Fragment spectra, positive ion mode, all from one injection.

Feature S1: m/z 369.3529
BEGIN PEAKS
369.350[100%] C27H45+ precursor
175.148[47%] C13H19+
161.132[87%] C12H17+
149.133[47%] C11H17+
147.116[98%] C11H15+
135.117[47%] C10H15+
109.101[47%] C8H13+
95.085[39%] C7H11+
83.086[31%] C6H11+
81.070[58%] C6H9+
END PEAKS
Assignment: Composition C27H45+; not identified further. Class: Steroids and steroid derivatives.

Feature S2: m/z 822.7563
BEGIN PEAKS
822.753[17%] C51H100NO6+ precursor
578.521[7%]
577.518[52%] C37H69O4+
552.506[3%]
551.502[20%] C35H67O4+
550.491[16%]
549.488[100%] C35H65O4+
524.474[11%]
523.472[71%] C33H63O4+
521.455[4%] C33H61O4+
END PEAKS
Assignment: Level 3: TG 48:1 | C51H96O6 | [M+NH4]+. Only the total of carbons and double bonds is known.

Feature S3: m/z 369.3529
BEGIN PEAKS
369.350[100%] C27H45+ precursor
175.148[22%] C13H19+
161.132[45%] C12H17+
149.132[28%] C11H17+
147.116[66%] C11H15+
135.116[36%] C10H15+
109.101[33%] C8H13+
97.101[24%] C7H13+
95.085[50%] C7H11+
81.070[40%] C6H9+
END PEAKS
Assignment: Composition C27H45+; not identified further.

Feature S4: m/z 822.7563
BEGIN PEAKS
822.752[16%] C51H100NO6+ precursor
605.550[3%]
578.521[8%]
577.518[49%] C37H69O4+
551.502[20%] C35H67O4+
550.490[17%]
549.487[100%] C35H65O4+
524.474[11%]
523.471[71%] C33H63O4+
521.456[4%]
END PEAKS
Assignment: [M+NH4]+ of TG 48:1, C51H96O6 (rule-based lipid annotation).

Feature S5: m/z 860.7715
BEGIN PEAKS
860.768[50%] C54H102NO6+ precursor
843.738[9%]
602.520[10%]
601.517[63%] C39H69O4+
587.502[45%] C38H67O4+
575.502[46%] C37H67O4+
564.506[17%]
563.503[100%] C36H67O4+
561.485[66%] C36H65O4+
263.237[11%] C18H31O+
END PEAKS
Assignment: triacylglycerol; TG 51:3; C54H98O6; [M+NH4]+.

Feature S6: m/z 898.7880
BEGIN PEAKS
898.784[44%] C57H104NO6+ precursor
882.760[5%]
881.757[22%] C57H101O6+
602.521[14%]
601.519[100%] C39H69O4+
600.506[8%]
599.502[57%] C39H67O4+
339.289[2%]
337.272[2%]
263.237[5%] C18H31O+
END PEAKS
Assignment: Level 3: TG 54:5 | C57H100O6 | [M+NH4]+.

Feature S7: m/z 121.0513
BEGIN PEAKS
121.051[100%] C5H5N4+ precursor
94.040[62%] C4H4N3+
67.029[18%] C3H3N2+
65.038[2%]
52.018[5%] C3H2N+
43.029[3%]
END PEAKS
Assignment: C5H4N4, seen as [M+H]+. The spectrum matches Purine, c1ncc2nc[nH]c2n1 (MSI level 2). A positional isomer or stereoisomer could give the same spectrum.

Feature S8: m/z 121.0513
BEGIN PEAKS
121.051[100%] C5H5N4+ precursor
94.040[67%] C4H4N3+
67.029[25%] C3H3N2+
52.019[4%] C3H2N+
43.030[1%]
40.018[2%] C2H2N+
END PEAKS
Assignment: Neutral formula C5H4N4 ([M+H]+); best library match Purine, SMILES c1ncc2nc[nH]c2n1. A positional isomer or stereoisomer could give the same spectrum. (Imidazopyrimidines).

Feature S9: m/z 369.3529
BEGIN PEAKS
369.351[100%] C27H45+ precursor
161.132[55%] C12H17+
147.116[51%] C11H15+
135.117[40%] C10H15+
123.117[36%] C9H15+
109.101[35%] C8H13+
95.085[49%] C7H11+
81.070[34%] C6H9+
71.085[31%] C5H11+
57.070[25%] C4H9+
END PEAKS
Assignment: Composition C27H45+; not identified further. Class: Steroids and steroid derivatives.

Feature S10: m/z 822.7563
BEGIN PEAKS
822.751[24%] C51H100NO6+ precursor
605.550[14%] C39H73O4+
577.518[44%] C37H69O4+
552.502[5%]
551.503[28%] C35H67O4+
550.489[17%]
549.486[100%] C35H65O4+
524.476[13%]
523.470[73%] C33H63O4+
521.455[26%] C33H61O4+
END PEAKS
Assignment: [M+NH4]+ of TG 48:1, C51H96O6 (rule-based lipid annotation).

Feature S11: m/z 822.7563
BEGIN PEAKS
822.754[22%] C51H100NO6+ precursor
605.548[15%] C39H73O4+
578.517[7%]
577.518[45%] C37H69O4+
551.503[28%] C35H67O4+
550.488[21%]
549.486[100%] C35H65O4+
524.475[13%]
523.470[73%] C33H63O4+
521.455[24%] C33H61O4+
END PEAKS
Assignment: Level 3: TG 48:1 | C51H96O6 | [M+NH4]+.

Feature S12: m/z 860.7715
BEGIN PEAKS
860.767[61%] C54H102NO6+ precursor
843.746[14%]
601.516[71%] C39H69O4+
587.500[72%]
576.505[13%]
575.502[57%] C37H67O4+
573.485[18%] C37H65O4+
564.505[33%]
563.503[100%] C36H67O4+
561.489[69%] C36H65O4+
END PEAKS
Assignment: Level 3: TG 51:3 | C54H98O6 | [M+NH4]+. Only the total of carbons and double bonds is known.

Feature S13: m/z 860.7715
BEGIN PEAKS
860.769[55%] C54H102NO6+ precursor
601.518[54%] C39H69O4+
589.520[11%] C38H69O4+
587.501[68%] C38H67O4+
575.503[53%] C37H67O4+
573.489[11%] C37H65O4+
564.507[20%]
563.502[100%] C36H67O4+
562.488[10%]
561.485[64%] C36H65O4+
END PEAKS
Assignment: Level 3: TG 51:3 | C54H98O6 | [M+NH4]+.

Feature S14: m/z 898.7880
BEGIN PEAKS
898.785[41%] C57H104NO6+ precursor
882.761[4%]
881.758[20%] C57H101O6+
603.534[2%]
602.521[13%]
601.519[100%] C39H69O4+
600.506[7%]
599.503[52%] C39H67O4+
263.236[4%] C18H31O+
END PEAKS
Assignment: Lipid: TG 54:5 (C57H100O6, [M+NH4]+). Only the total of carbons and double bonds is known.

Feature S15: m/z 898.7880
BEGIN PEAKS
898.784[42%] C57H104NO6+ precursor
882.759[5%]
881.757[19%] C57H101O6+
602.521[13%]
601.518[100%] C39H69O4+
600.505[8%]
599.503[54%] C39H67O4+
339.288[2%]
263.236[4%] C18H31O+
END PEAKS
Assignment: triacylglycerol; TG 54:5; C57H100O6; [M+NH4]+. Only the total of carbons and double bonds is known.

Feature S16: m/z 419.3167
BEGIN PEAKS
304.035[3%]
167.035[4%]
149.023[84%] C8H5O3+
109.101[3%]
85.101[69%] C6H13+
72.088[5%]
71.086[100%] C5H11+
57.070[76%] C4H9+
43.055[8%]
41.038[6%]
END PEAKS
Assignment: Neutral formula C26H42O4 ([M+H]+); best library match Bis(3,5,5-trimethylhexyl) phthalate, SMILES CC(CCOC(=O)c1ccccc1C(=O)OCCC(C)CC(C)(C)C)CC(C)(C)C. The spectrum does not separate it from Maxacalcitol (C=C1C(=CC=C2CCCC3(C)C2CCC3C(C)OCCC(C)(C)O)CC(O)CC1O).

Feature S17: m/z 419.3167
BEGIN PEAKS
243.873[2%]
167.030[2%]
150.019[2%]
149.023[70%] C8H5O3+
85.101[47%] C6H13+
72.088[2%]
71.086[100%] C5H11+
57.070[45%] C4H9+
46.066[2%]
43.055[21%] C3H7+
END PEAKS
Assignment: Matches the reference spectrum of Bis(3,5,5-trimethylhexyl) phthalate. Formula C26H42O4, ion [M+H]+, structure CC(CCOC(=O)c1ccccc1C(=O)OCCC(C)CC(C)(C)C)CC(C)(C)C. Isomers are not excluded.

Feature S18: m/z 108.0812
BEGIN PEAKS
108.081[100%] C7H10N+ precursor
106.063[4%]
93.056[5%]
92.049[15%] C6H6N+
80.049[7%] C5H6N+
79.053[3%]
67.055[17%] C5H7+
66.045[3%]
65.039[9%] C5H5+
41.039[15%] C3H5+
END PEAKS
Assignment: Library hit: 2,6-Dimethylpyridine; C7H9N; [M+H]+; Cc1cccc(C)n1. Class: Organoheterocyclic compounds / Pyridines and derivatives.

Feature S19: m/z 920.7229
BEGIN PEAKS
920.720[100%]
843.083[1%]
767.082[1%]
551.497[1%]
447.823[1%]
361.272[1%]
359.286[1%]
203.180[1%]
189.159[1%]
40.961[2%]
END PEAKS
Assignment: Unknown.

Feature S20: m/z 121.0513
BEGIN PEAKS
121.051[100%] C5H5N4+ precursor
94.040[66%] C4H4N3+
67.029[21%] C3H3N2+
65.038[1%]
52.019[7%] C3H2N+
END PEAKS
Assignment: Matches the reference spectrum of Purine. Formula C5H4N4, ion [M+H]+, structure n1cncc2nc[nH]c12.

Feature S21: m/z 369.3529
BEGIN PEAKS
369.351[100%] C27H45+ precursor
175.147[30%]
161.132[86%] C12H17+
147.117[63%] C11H15+
135.116[47%] C10H15+
109.101[58%] C8H13+
95.085[60%] C7H11+
81.069[55%] C6H9+
71.085[29%] C5H11+
57.070[29%] C4H9+
END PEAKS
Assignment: Composition C27H45+; not identified further. Class: Steroids and steroid derivatives.

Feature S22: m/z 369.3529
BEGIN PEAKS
369.350[100%] C27H45+ precursor
259.243[27%] C19H31+
175.148[31%] C13H19+
161.132[33%] C12H17+
149.132[29%] C11H17+
147.117[71%] C11H15+
135.116[50%] C10H15+
109.101[39%] C8H13+
95.086[51%] C7H11+
81.071[27%] C6H9+
END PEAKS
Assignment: Composition C27H45+; not identified further.

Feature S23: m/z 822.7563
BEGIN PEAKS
822.751[21%] C51H100NO6+ precursor
605.551[6%] C39H73O4+
579.533[6%] C37H71O4+
577.516[29%]
551.501[45%] C35H67O4+
550.489[16%]
549.487[100%] C35H65O4+
524.472[7%]
523.471[59%] C33H63O4+
521.455[14%] C33H61O4+
END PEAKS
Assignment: Lipid: TG 48:1 (C51H96O6, [M+NH4]+).

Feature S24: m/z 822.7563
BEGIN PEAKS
822.752[22%] C51H100NO6+ precursor
605.548[10%] C39H73O4+
577.519[58%] C37H69O4+
552.505[12%]
551.503[40%] C35H67O4+
550.493[12%]
549.485[100%] C35H65O4+
524.472[9%]
523.472[59%] C33H63O4+
521.457[14%] C33H61O4+
END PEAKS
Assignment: Level 3: TG 48:1 | C51H96O6 | [M+NH4]+. Only the total of carbons and double bonds is known.

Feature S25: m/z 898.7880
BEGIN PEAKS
898.784[50%] C57H104NO6+ precursor
882.759[6%]
881.756[24%] C57H101O6+
603.533[8%] C39H71O4+
602.521[15%]
601.518[100%] C39H69O4+
600.505[10%]
599.503[67%] C39H67O4+
263.236[6%] C18H31O+
261.221[4%] C18H29O+
END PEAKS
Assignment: Level 3: TG 54:5 | C57H100O6 | [M+NH4]+.

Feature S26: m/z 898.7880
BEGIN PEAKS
898.784[51%] C57H104NO6+ precursor
882.759[5%]
881.756[23%] C57H101O6+
603.533[8%] C39H71O4+
602.521[15%]
601.519[100%] C39H69O4+
600.505[10%]
599.503[73%] C39H67O4+
263.236[6%] C18H31O+
261.221[4%]
END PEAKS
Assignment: Level 3: TG 54:5 | C57H100O6 | [M+NH4]+. Sum composition; the individual chains are not resolved.

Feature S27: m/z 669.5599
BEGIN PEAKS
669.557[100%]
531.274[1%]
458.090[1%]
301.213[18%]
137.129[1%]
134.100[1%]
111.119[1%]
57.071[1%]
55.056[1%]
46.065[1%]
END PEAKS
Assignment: Not annotated.

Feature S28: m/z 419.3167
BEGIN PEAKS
368.799[3%]
171.136[3%]
150.026[3%]
149.023[100%] C8H5O3+
127.148[5%] C9H19+
85.101[51%] C6H13+
71.086[94%] C5H11+
65.039[2%]
57.070[60%] C4H9+
43.055[8%] C3H7+
END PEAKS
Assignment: Level 2: Bis(3,5,5-trimethylhexyl) phthalate | C26H42O4 | [M+H]+ | CC(CCOC(=O)c1ccccc1C(=O)OCCC(C)CC(C)(C)C)CC(C)(C)C Ambiguous: Maxacalcitol (C=C1C(=CC=C2CCCC3(C)C2CCC3C(C)OCCC(C)(C)O)CC(O)CC1O) fits too.

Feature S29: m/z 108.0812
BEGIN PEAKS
108.081[100%] C7H10N+ precursor
93.057[14%] C6H7N+•
92.049[11%] C6H6N+
81.056[5%]
80.050[4%] C5H6N+
79.054[3%] C6H7+
67.055[22%] C5H7+
65.039[16%] C5H5+
63.022[3%]
41.039[11%] C3H5+
END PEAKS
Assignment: C7H9N, seen as [M+H]+. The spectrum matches 2,6-Dimethylpyridine, Cc1cccc(C)n1 (MSI level 2). Alternative with the same formula: 3,5-Dimethylpyridine (Cc1cncc(C)c1).

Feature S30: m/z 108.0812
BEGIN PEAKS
108.081[100%] C7H10N+ precursor
106.062[2%]
93.058[6%] C6H7N+•
92.049[7%] C6H6N+
81.068[3%]
80.050[7%] C5H6N+
67.054[11%] C5H7+
65.039[16%] C5H5+
42.034[7%] C2H4N+
41.039[6%] C3H5+
END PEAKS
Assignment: Neutral formula C7H9N ([M+H]+); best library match 2,6-Dimethylpyridine, SMILES Cc1cccc(C)n1.

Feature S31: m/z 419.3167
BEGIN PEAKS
280.818[3%]
150.025[2%]
149.070[3%]
149.023[71%] C8H5O3+
85.101[60%] C6H13+
72.089[5%]
71.086[100%] C5H11+
58.074[2%]
57.070[37%] C4H9+
43.055[13%]
END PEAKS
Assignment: [M+H]+, C26H42O4, CC(CCOC(=O)c1ccccc1C(=O)OCCC(C)CC(C)(C)C)CC(C)(C)C, Bis(3,5,5-trimethylhexyl) phthalate [level 2] The spectrum does not separate it from Maxacalcitol (C=C1C(=CC=C2CCCC3(C)C2CCC3C(C)OCCC(C)(C)O)CC(O)CC1O).

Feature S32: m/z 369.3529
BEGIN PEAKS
369.349[100%] C27H45+ precursor
161.133[78%] C12H17+
149.133[40%] C11H17+
147.117[60%] C11H15+
135.115[52%]
109.101[41%] C8H13+
95.085[68%] C7H11+
81.069[49%] C6H9+
71.086[31%] C5H11+
69.070[47%] C5H9+
END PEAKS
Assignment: Composition C27H45+; not identified further.

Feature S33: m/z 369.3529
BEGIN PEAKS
369.351[100%] C27H45+ precursor
175.147[42%] C13H19+
161.132[89%] C12H17+
147.116[81%]
135.117[51%] C10H15+
109.101[65%] C8H13+
97.101[44%] C7H13+
95.085[57%] C7H11+
83.086[38%] C6H11+
81.070[37%] C6H9+
END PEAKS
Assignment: Composition C27H45+; not identified further. Class: Steroids and steroid derivatives.
Possible structures (probability): Cholestan-3-One, CC(C)CCCC(C)C1CCC2C3CCC4CC(=O)CCC4(C)C3CCC12C as [M+H-H2O]+: 18%; 5-beta-cholestan-3-beta,6-beta-diol, CC(C)CCCC(C)C1CCC2C3CC(O)C4CC(O)CCC4(C)C3CCC12C as [M+H-2H2O]+: 7%; 5beta-cholestane-3alpha,7alpha-diol, CC(C)CCCC(C)C1CCC2C3C(O)CC4CC(O)CCC4(C)C3CCC12C as [M+H-2H2O]+: 6%; 5alpha-Hydroxycholesterol, CC(C)CCCC(C)C1CCC2C3CCC4(O)CC(O)CCC4(C)C3CCC12C as [M+H-2H2O]+: 6%; CC(C)CCCC(C)C1CCC2C3CCC4CC(O)CC(O)C4(C)C3CCC12C as [M+H-2H2O]+: 5%; none of these: 58%

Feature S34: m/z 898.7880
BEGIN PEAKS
898.783[60%] C57H104NO6+ precursor
882.760[5%]
881.756[22%] C57H101O6+
604.537[7%]
603.533[38%] C39H71O4+
602.521[9%]
601.517[53%] C39H69O4+
600.506[15%]
599.503[100%] C39H67O4+
261.221[6%] C18H29O+
END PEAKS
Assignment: Lipid: TG 54:5 (C57H100O6, [M+NH4]+). Sum composition; the individual chains are not resolved.

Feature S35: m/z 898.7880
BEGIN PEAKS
898.783[55%] C57H104NO6+ precursor
882.761[5%]
881.757[21%] C57H101O6+
604.537[5%]
603.534[37%] C39H71O4+
602.521[7%]
601.519[51%] C39H69O4+
600.505[14%]
599.503[100%] C39H67O4+
261.222[9%] C18H29O+
END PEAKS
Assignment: Level 3: TG 54:5 | C57H100O6 | [M+NH4]+. Only the total of carbons and double bonds is known.

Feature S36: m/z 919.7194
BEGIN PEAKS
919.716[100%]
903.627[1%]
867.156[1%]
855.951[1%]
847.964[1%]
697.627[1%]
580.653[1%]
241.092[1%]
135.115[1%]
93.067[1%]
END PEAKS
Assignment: No annotation.

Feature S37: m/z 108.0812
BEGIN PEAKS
108.080[100%] C7H10N+ precursor
106.065[6%]
92.049[10%] C6H6N+
81.068[5%]
81.057[9%]
80.049[5%] C5H6N+
67.055[31%] C5H7+
65.039[26%] C5H5+
45.058[4%]
41.039[21%] C3H5+
END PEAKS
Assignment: Composition C7H10N+; not identified further. Class: Pyridines and derivatives.

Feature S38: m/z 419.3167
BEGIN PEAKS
386.880[2%]
150.123[2%]
149.023[82%] C8H5O3+
121.045[2%]
85.101[53%] C6H13+
72.089[6%]
71.086[100%] C5H11+
57.070[48%] C4H9+
43.054[21%] C3H7+
END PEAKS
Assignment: [M+H]+ of Bis(3,5,5-trimethylhexyl) phthalate (C26H42O4); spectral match. CC(CCOC(=O)c1ccccc1C(=O)OCCC(C)CC(C)(C)C)CC(C)(C)C The spectrum does not separate it from Maxacalcitol (C=C1C(=CC=C2CCCC3(C)C2CCC3C(C)OCCC(C)(C)O)CC(O)CC1O).

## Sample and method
Organism or sample type: Homo sapiens
Mass spectrometer: 6545 Q-TOF LC/MS
Study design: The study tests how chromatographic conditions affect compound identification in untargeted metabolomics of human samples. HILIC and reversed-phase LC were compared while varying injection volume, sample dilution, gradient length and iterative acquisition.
Sample: dose: 30 uL injection
Project: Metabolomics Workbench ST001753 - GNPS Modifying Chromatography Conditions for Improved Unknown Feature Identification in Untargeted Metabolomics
